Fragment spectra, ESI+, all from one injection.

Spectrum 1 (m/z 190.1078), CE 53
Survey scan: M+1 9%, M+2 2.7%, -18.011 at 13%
60-100% at m/z 72.0809 [C4H10N+],86.0602 [C4H8NO+],86.0965 [C5H12N+],98.0602 [C5H8NO+ (C3H8O3 lost)],172.0972 [C8H14NO3+ (H2O lost)].
25-60% at m/z 144.1022 [C7H14NO2+ (CH2O2 lost)],144.1386,190.1077 [C8H16NO4+ precursor].
5-25% at m/z 67.0544 [C5H7+],68.0497 [C4H6N+],70.0653 [C4H8N+],71.0493 [C4H7O+],73.0842,84.0809 [C5H10N+],85.0649 [C5H9O+],94.0653 [C6H8N+ (C2H8O4 lost)],99.0442 [C5H7O2+ (C3H9NO2 lost)],99.0632,102.0915 [C5H12NO+ (C3H4O3 lost)],112.0758 [C6H10NO+ (C2H6O3 lost)],116.0707 [C5H10NO2+ (C3H6O2 lost)],126.1279,128.0708 [C6H10NO2+ (C2H6O2 lost)],130.0865 [C6H12NO2+ (C2H4O2 lost)],148.0971 [C6H14NO3+ (C2H2O lost)],172.1329,173.0813 [C8H13O4+ (NH3 lost)],173.1002.
Best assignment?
The ion is C8H16NO4+. Likely class: Carboxylic acids and derivatives. Confidence 1.00. It comes off at 7.8 min.

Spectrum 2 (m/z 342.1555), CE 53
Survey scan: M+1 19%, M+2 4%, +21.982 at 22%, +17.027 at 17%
60-100% at m/z 70.0653 [C4H8N+],342.1557 [C16H24NO7+ precursor].
25-60% at m/z 324.1443 [C16H22NO6+ (H2O lost)].
5-25% at m/z 65.0388 [C5H5+],67.0544 [C5H7+],69.0336 [C4H5O+],79.0543 [C6H7+],80.0497 [C5H6N+],81.0337 [C5H5O+],82.0653 [C5H8N+],84.0809 [C5H10N+],86.0965 [C5H12N+],91.0543 [C7H7+],95.0493 [C6H7O+],97.0286 [C5H5O2+],100.1122 [C6H14N+],111.0444 [C6H7O2+],116.0708 [C5H10NO2+],120.0810 [C8H10N+],127.0393 [C6H7O3+],128.0708 [C6H10NO2+],150.0916 [C9H12NO+],152.0714 [C8H10NO2+],180.1020 [C10H14NO2+],210.1123 [C11H16NO3+],237.0755 [C12H13O5+],306.1334 [C16H20NO5+ (2 H2O lost)],325.1474.
Identity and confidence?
Formula only (level 4): ion C16H24NO7+; adduct uncertain. It comes off at 7.8 min.

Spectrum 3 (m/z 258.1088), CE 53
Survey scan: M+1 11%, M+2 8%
60-100% at m/z 258.1087 [C10H16N3O5+ precursor].
25-60% at m/z 240.0983 [C10H14N3O4+ (H2O lost)].
5-25% at m/z 114.0663 [C4H8N3O+],198.0880 [C8H12N3O3+ (C2H4O2 lost)],241.1012.
0-5% at m/z 68.0505 [C4H6N+],69.0457 [C3H5N2+],70.0661 [C4H8N+],72.0453,80.0496 [C5H6N+],82.0528,84.0818 [C5H10N+],95.0615,96.0559 [C4H6N3+],99.0451,110.0714 [C5H8N3+],111.0802,127.0401,133.0319,142.0324,152.0818 [C7H10N3O+],164.0821 [C8H10N3O+ (C2H6O4 lost)],180.0781,182.0929 [C8H12N3O2+ (C2H4O3 lost)],210.0878 [C9H12N3O3+ (CH4O2 lost)],212.1044,212.1288,240.1206.
Annotation?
Tentative composition C10H16N3O5+. Confidence 0.76. It comes off at 7.8 min.

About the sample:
Organism listed for the study: Mus musculus
Acquired on: Thermo Q Exactive Orbitrap
This injection: chromatography: HILIC; Merck SeQuant ZIC-pHILIC (150 x 2.1mm,5um); material: Feces
Dataset: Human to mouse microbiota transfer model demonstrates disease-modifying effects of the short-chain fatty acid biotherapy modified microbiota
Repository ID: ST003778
